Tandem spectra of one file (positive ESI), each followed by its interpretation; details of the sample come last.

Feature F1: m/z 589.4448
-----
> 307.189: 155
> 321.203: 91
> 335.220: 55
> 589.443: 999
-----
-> Ion formula C34H62NaO6+; adduct and structure open. (p = 0.90). RT = 1227 s.
Peaks: 307.189: C18H27O4+ | 321.203: C17H30NaO4+ | 335.220: C18H32NaO4+ | 589.443: C34H62NaO6+ precursor

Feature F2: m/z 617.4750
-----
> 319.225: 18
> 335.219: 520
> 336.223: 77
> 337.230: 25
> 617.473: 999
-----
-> Ion formula C36H66NaO6+; adduct and structure open. (p = 0.96). RT = 1264 s.
Peaks: 335.219: C18H32NaO4+ | 617.473: C36H66NaO6+ precursor

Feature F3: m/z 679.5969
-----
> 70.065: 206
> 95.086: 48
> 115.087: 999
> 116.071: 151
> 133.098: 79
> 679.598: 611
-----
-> Ion formula C41H79N2O5+; adduct and structure open. Class: Carboxylic acids and derivatives. (p = 0.97). RT = 1348 s.
Peaks: 70.065: C4H8N+ | 95.086: C7H11+ | 115.087: C5H11N2O+ | 116.071: C5H10NO2+ | 133.098: C5H13N2O2+ | 679.598: C41H79N2O5+ precursor

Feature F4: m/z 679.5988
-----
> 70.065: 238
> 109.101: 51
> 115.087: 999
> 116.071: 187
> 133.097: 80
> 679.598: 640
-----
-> Ion formula C41H79N2O5+; adduct and structure open. Class: Carboxylic acids and derivatives. (p = 0.97). RT = 1347 s.
Peaks: 70.065: C4H8N+ | 109.101: C8H13+ | 115.087: C5H11N2O+ | 116.071: C5H10NO2+ | 133.097: C5H13N2O2+ | 679.598: C41H79N2O5+ precursor

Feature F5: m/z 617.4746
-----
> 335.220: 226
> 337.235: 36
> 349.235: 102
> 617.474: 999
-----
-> Ion formula C36H66NaO6+; adduct and structure open. (p = 0.93). RT = 1252 s.
Peaks: 337.235: C18H34NaO4+ | 349.235: C19H34NaO4+ | 617.474: C36H66NaO6+ precursor

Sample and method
Species: Pseudoalteromonas
Mass spectrometer: impact II
Sample metadata: extract: fresh (wet) material; material: bacterial culture from coral isolate
Tags: microbeMAAST, Burkholderia, Virbrio
